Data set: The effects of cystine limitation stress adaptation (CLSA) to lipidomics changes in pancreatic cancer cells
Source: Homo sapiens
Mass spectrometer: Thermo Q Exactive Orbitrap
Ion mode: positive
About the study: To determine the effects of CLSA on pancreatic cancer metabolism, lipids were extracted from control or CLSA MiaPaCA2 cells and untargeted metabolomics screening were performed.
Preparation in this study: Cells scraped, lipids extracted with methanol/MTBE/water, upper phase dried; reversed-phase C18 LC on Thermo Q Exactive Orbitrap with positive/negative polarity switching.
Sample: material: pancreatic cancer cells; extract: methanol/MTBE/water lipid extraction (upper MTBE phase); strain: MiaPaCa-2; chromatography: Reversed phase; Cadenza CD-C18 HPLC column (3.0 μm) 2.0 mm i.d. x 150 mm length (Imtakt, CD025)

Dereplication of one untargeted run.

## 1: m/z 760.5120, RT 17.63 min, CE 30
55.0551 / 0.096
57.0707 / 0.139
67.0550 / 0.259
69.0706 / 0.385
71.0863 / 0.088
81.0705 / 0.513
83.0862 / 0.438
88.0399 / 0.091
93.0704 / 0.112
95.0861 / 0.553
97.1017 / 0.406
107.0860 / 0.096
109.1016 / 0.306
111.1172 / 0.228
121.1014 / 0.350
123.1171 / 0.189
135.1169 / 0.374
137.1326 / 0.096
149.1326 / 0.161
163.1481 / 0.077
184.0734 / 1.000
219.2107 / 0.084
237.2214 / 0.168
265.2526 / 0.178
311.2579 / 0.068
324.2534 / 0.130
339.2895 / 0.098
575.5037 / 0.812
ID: phosphatidylserine; PS 34:2; C40H74NO10P; [M+H]+.
Peaks: 55.0551: C4H7+; 57.0707: C4H9+; 67.0550: C5H7+; 69.0706: C5H9+; 71.0863: C5H11+; 81.0705: C6H9+; 83.0862: C6H11+; 88.0399: C3H6NO2+; 93.0704: C7H9+; 95.0861: C7H11+; 97.1017: C7H13+; 107.0860: C8H11+; 109.1016: C8H13+; 111.1172: C8H15+; 121.1014: C9H13+; 123.1171: C9H15+; 135.1169: C10H15+; 137.1326: C10H17+; 149.1326: C11H17+; 163.1481: C12H19+; 219.2107: C16H27+; 237.2214: C16H29O+; 265.2526: C18H33O+; 311.2579: C19H35O3+; 324.2534: C19H34NO3+; 339.2895: C21H39O3+; 575.5037: C37H67O4+

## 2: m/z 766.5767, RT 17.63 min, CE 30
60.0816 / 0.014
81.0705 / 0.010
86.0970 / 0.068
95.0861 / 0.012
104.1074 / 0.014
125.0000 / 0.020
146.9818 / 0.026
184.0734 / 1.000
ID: The ion is C44H81NO7P+. Estimated probability 1.00.
Peaks: 86.0970: C5H12N+; 184.0734: C5H15NO4P+

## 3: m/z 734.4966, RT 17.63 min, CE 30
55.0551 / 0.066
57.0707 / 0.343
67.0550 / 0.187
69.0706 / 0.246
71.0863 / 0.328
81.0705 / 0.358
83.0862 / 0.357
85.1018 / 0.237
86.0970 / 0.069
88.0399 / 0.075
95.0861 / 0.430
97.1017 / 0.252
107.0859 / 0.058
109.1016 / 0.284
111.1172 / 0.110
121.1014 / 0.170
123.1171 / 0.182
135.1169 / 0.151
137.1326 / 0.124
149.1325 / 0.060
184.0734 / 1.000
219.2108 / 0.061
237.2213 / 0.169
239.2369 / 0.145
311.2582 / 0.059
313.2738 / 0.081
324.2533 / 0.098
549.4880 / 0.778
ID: [M+H]+ of PS 32:1, C38H72NO10P (rule-based lipid annotation). Sum composition; the individual chains are not resolved.
Peaks: 55.0551: C4H7+; 57.0707: C4H9+; 67.0550: C5H7+; 69.0706: C5H9+; 71.0863: C5H11+; 81.0705: C6H9+; 83.0862: C6H11+; 85.1018: C6H13+; 88.0399: C3H6NO2+; 95.0861: C7H11+; 97.1017: C7H13+; 107.0859: C8H11+; 109.1016: C8H13+; 111.1172: C8H15+; 121.1014: C9H13+; 123.1171: C9H15+; 135.1169: C10H15+; 137.1326: C10H17+; 149.1325: C11H17+; 219.2108: C16H27+; 237.2213: C16H29O+; 239.2369: C16H31O+; 311.2582: C19H35O3+; 313.2738: C19H37O3+; 324.2533: C19H34NO3+; 549.4880: C35H65O4+

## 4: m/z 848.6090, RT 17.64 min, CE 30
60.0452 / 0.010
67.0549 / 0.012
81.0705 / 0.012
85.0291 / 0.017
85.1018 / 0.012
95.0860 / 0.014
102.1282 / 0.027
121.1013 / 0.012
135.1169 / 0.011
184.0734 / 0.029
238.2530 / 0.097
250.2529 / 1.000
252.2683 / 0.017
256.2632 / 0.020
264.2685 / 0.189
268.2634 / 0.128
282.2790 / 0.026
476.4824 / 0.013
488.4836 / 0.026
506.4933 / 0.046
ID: Ion C45H86NO13+, likely [M+H]+ of C45H85NO13; structure open. Class: Sphingolipids. Estimated probability 0.99.
Peaks: 238.2530: C16H32N+; 250.2529: C17H32N+; 264.2685: C18H34N+; 268.2634: C17H34NO+; 506.4933: C33H64NO2+

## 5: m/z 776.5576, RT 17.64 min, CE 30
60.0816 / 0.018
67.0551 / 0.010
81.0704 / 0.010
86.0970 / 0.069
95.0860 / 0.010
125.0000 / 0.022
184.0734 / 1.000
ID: The ion is C45H79NO7P+. Estimated probability 0.97.
Peaks: 86.0970: C5H12N+; 184.0734: C5H15NO4P+

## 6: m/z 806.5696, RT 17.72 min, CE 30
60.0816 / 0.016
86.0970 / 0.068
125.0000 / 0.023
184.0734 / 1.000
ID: [M+H]+ of PC 38:6, C46H80NO8P. Estimated probability 0.97.
Peaks: 86.0970: C5H12N+; 184.0734: C5H15NO4P+

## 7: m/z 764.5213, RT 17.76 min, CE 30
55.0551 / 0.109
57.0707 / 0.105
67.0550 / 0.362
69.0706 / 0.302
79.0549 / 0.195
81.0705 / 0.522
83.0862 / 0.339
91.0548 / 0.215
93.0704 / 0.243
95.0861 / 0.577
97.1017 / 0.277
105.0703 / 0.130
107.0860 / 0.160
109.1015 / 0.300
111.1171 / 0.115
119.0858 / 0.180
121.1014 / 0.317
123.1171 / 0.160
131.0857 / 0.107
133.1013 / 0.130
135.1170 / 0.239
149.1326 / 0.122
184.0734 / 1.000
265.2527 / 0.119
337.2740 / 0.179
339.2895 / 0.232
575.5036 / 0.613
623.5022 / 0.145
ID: The ion is C43H75NO8P+. Class: Glycerophospholipids. Estimated probability 0.93.
Peaks: 55.0551: C4H7+; 57.0707: C4H9+; 67.0550: C5H7+; 69.0706: C5H9+; 79.0549: C6H7+; 81.0705: C6H9+; 83.0862: C6H11+; 91.0548: C7H7+; 93.0704: C7H9+; 95.0861: C7H11+; 97.1017: C7H13+; 105.0703: C8H9+; 107.0860: C8H11+; 109.1015: C8H13+; 111.1171: C8H15+; 119.0858: C9H11+; 121.1014: C9H13+; 123.1171: C9H15+; 131.0857: C10H11+; 133.1013: C10H13+; 135.1170: C10H15+; 149.1326: C11H17+; 184.0734: C5H15NO4P+; 265.2527: C18H33O+; 337.2740: C21H37O3+; 339.2895: C21H39O3+; 575.5036: C37H67O4+

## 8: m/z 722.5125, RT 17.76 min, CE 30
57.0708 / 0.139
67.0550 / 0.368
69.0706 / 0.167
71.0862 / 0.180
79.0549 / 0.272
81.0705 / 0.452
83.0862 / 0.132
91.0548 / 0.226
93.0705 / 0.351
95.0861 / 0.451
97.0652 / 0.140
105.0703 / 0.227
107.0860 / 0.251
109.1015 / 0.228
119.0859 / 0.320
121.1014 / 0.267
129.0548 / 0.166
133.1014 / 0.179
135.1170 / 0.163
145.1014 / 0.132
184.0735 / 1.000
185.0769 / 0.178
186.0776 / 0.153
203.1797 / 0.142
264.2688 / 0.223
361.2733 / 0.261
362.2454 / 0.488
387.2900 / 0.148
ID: The ion is C41H73NO7P+. Estimated probability 0.99.
Peaks: 57.0708: C4H9+; 67.0550: C5H7+; 69.0706: C5H9+; 71.0862: C5H11+; 79.0549: C6H7+; 81.0705: C6H9+; 83.0862: C6H11+; 91.0548: C7H7+; 93.0705: C7H9+; 95.0861: C7H11+; 97.0652: C6H9O+; 105.0703: C8H9+; 107.0860: C8H11+; 109.1015: C8H13+; 119.0859: C9H11+; 121.1014: C9H13+; 129.0548: C6H9O3+; 133.1014: C10H13+; 135.1170: C10H15+; 145.1014: C11H13+; 184.0735: C5H15NO4P+; 203.1797: C15H23+; 264.2688: C18H34N+; 361.2733: C23H37O3+; 362.2454: C18H37NO4P+; 387.2900: C25H39O3+

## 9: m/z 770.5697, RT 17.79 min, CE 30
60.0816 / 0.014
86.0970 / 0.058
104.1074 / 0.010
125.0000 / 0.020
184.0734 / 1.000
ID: The ion is C43H81NO8P+. Estimated probability 1.00.
Peaks: 86.0970: C5H12N+; 184.0734: C5H15NO4P+

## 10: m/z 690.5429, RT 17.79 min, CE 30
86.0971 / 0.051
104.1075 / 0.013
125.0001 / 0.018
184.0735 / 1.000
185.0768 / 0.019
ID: [M+H]+ of PC O-30:1, C38H76NO7P (rule-based lipid annotation).
Peaks: 86.0971: C5H12N+; 184.0735: C5H15NO4P+

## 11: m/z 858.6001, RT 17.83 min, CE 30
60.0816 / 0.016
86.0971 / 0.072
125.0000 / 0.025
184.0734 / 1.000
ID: Ion C50H85NO8P+, likely [M+H]+ of C50H84NO8P; structure open. Class: Glycerophospholipids. Estimated probability 0.99.
Peaks: 86.0971: C5H12N+; 184.0734: C5H15NO4P+

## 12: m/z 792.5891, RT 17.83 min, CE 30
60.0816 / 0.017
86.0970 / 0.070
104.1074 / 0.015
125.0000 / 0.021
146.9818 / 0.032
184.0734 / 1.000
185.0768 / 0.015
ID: [M+H]+ of PC O-38:6, C46H82NO7P. Estimated probability 0.94.
Peaks: 86.0970: C5H12N+; 184.0734: C5H15NO4P+

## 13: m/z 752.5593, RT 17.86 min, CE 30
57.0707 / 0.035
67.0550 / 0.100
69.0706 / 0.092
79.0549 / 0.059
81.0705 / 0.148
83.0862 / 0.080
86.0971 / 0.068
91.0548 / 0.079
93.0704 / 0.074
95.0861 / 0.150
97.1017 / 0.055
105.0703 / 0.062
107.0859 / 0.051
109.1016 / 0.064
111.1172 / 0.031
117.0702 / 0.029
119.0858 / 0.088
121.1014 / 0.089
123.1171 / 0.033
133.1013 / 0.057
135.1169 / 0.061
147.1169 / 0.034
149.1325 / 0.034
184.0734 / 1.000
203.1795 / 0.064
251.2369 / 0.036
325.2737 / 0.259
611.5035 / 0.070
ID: The ion is C43H79NO7P+. Class: Glycerophospholipids. Estimated probability 0.99.
Peaks: 67.0550: C5H7+; 69.0706: C5H9+; 79.0549: C6H7+; 81.0705: C6H9+; 83.0862: C6H11+; 86.0971: C5H12N+; 91.0548: C7H7+; 93.0704: C7H9+; 95.0861: C7H11+; 97.1017: C7H13+; 105.0703: C8H9+; 107.0859: C8H11+; 109.1016: C8H13+; 119.0858: C9H11+; 121.1014: C9H13+; 133.1013: C10H13+; 135.1169: C10H15+; 184.0734: C5H15NO4P+; 203.1795: C15H23+; 325.2737: C20H37O3+

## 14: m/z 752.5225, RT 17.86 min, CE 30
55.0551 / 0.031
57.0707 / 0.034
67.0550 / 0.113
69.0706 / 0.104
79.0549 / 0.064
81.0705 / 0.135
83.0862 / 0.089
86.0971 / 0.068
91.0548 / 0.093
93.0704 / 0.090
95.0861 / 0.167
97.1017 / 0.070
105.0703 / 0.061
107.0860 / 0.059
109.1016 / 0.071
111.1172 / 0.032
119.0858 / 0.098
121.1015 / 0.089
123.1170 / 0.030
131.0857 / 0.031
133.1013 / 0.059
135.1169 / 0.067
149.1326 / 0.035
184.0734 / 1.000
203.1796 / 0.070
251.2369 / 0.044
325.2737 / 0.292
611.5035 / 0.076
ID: The ion is C42H75NO8P+. Estimated probability 0.98.
Peaks: 67.0550: C5H7+; 69.0706: C5H9+; 79.0549: C6H7+; 81.0705: C6H9+; 83.0862: C6H11+; 86.0971: C5H12N+; 91.0548: C7H7+; 93.0704: C7H9+; 95.0861: C7H11+; 97.1017: C7H13+; 105.0703: C8H9+; 107.0860: C8H11+; 109.1016: C8H13+; 119.0858: C9H11+; 121.1015: C9H13+; 133.1013: C10H13+; 135.1169: C10H15+; 184.0734: C5H15NO4P+; 203.1796: C15H23+; 251.2369: C17H31O+; 325.2737: C20H37O3+; 611.5035: C40H67O4+

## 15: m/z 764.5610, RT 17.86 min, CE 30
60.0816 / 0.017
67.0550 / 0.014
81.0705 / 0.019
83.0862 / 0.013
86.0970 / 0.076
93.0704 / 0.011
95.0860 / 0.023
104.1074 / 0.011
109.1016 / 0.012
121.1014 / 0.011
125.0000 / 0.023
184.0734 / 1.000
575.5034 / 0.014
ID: ether phosphatidylcholine; PC O-36:6; C44H78NO7P; [M+H]+.
Peaks: 86.0970: C5H12N+; 184.0734: C5H15NO4P+

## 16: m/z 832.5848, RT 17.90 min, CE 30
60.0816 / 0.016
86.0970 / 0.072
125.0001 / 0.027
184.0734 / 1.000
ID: Ion C48H83NO8P+, likely [M+H]+ of C48H82NO8P; structure open. Class: Glycerophospholipids. Estimated probability 1.00.
Peaks: 86.0970: C5H12N+; 184.0734: C5H15NO4P+

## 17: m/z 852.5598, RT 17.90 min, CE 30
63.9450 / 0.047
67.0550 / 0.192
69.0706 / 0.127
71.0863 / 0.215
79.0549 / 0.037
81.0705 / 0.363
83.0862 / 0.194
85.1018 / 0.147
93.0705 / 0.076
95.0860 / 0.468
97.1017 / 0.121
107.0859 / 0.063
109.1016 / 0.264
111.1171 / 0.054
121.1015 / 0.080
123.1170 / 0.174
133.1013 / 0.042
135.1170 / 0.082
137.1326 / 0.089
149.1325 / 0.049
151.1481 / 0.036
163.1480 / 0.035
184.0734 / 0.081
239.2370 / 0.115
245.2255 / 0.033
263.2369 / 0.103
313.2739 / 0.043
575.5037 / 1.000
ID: [M+NH4]+ of PI 34:2, C43H79O13P (rule-based lipid annotation).
Peaks: 67.0550: C5H7+; 69.0706: C5H9+; 71.0863: C5H11+; 81.0705: C6H9+; 83.0862: C6H11+; 85.1018: C6H13+; 93.0705: C7H9+; 95.0860: C7H11+; 97.1017: C7H13+; 107.0859: C8H11+; 109.1016: C8H13+; 111.1171: C8H15+; 121.1015: C9H13+; 123.1170: C9H15+; 133.1013: C10H13+; 135.1170: C10H15+; 137.1326: C10H17+; 149.1325: C11H17+; 239.2370: C16H31O+; 263.2369: C18H31O+; 313.2739: C19H37O3+; 575.5037: C37H67O4+

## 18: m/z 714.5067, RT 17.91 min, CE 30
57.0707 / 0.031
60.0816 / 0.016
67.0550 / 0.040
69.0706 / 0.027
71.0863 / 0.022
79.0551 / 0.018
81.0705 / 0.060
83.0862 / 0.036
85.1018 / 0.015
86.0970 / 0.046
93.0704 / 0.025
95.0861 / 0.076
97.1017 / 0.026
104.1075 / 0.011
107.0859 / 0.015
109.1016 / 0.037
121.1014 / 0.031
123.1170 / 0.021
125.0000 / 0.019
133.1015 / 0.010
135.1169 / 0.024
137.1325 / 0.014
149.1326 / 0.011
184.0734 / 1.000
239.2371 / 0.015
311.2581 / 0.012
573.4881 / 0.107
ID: The ion is C39H73NO8P+. Estimated probability 0.99.
Peaks: 81.0705: C6H9+; 86.0970: C5H12N+; 95.0861: C7H11+; 184.0734: C5H15NO4P+; 573.4881: C37H65O4+

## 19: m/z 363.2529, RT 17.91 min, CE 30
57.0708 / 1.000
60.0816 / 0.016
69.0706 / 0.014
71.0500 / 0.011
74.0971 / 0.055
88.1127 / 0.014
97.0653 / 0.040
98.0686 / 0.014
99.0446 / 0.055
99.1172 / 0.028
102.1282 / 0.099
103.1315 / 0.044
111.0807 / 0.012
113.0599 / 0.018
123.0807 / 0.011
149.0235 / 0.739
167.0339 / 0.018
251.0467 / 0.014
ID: The ion is C22H35O4+. Estimated probability 1.00.
Peaks: 57.0708: C4H9+; 97.0653: C6H9O+; 99.0446: C5H7O2+; 149.0235: C8H5O3+

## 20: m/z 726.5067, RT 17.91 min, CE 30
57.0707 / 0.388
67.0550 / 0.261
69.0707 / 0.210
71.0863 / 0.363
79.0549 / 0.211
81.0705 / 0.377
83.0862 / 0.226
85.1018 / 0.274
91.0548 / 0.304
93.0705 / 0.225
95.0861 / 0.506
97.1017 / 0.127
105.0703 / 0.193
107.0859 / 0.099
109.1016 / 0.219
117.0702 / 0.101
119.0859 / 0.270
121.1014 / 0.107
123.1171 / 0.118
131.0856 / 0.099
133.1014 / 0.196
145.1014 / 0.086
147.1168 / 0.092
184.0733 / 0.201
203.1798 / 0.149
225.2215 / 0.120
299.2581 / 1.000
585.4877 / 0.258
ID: The ion is C40H73NO8P+. Estimated probability 1.00.
Peaks: 57.0707: C4H9+; 67.0550: C5H7+; 69.0707: C5H9+; 71.0863: C5H11+; 79.0549: C6H7+; 81.0705: C6H9+; 83.0862: C6H11+; 85.1018: C6H13+; 91.0548: C7H7+; 93.0705: C7H9+; 95.0861: C7H11+; 97.1017: C7H13+; 105.0703: C8H9+; 107.0859: C8H11+; 109.1016: C8H13+; 117.0702: C9H9+; 119.0859: C9H11+; 121.1014: C9H13+; 123.1171: C9H15+; 131.0856: C10H11+; 133.1014: C10H13+; 145.1014: C11H13+; 147.1168: C11H15+; 184.0733: C5H15NO4P+; 203.1798: C15H23+; 225.2215: C15H29O+; 299.2581: C18H35O3+; 585.4877: C38H65O4+

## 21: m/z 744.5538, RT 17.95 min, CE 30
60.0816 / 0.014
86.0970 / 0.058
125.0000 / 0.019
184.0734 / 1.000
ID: Ion C41H79NO8P+, likely [M+H]+ of C41H78NO8P; structure open. Class: Glycerophospholipids. Estimated probability 1.00.
Peaks: 86.0970: C5H12N+; 184.0734: C5H15NO4P+

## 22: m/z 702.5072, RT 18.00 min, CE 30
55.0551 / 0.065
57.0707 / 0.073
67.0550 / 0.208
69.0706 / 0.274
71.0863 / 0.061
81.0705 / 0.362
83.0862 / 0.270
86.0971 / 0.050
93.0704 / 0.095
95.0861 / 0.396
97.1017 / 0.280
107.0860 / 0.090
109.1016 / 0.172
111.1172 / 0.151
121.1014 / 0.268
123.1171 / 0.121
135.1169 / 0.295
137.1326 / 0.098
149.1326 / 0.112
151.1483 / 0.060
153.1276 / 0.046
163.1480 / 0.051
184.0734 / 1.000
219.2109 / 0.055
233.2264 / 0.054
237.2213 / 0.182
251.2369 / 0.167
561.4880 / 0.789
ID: The ion is C38H73NO8P+. Class: Glycerophospholipids. Estimated probability 1.00.
Peaks: 55.0551: C4H7+; 57.0707: C4H9+; 67.0550: C5H7+; 69.0706: C5H9+; 71.0863: C5H11+; 81.0705: C6H9+; 83.0862: C6H11+; 86.0971: C5H12N+; 93.0704: C7H9+; 95.0861: C7H11+; 97.1017: C7H13+; 107.0860: C8H11+; 109.1016: C8H13+; 111.1172: C8H15+; 121.1014: C9H13+; 123.1171: C9H15+; 135.1169: C10H15+; 137.1326: C10H17+; 149.1326: C11H17+; 151.1483: C11H19+; 153.1276: C10H17O+; 163.1480: C12H19+; 184.0734: C5H15NO4P+; 219.2109: C16H27+; 233.2264: C17H29+; 237.2213: C16H29O+; 251.2369: C17H31O+; 561.4880: C36H65O4+
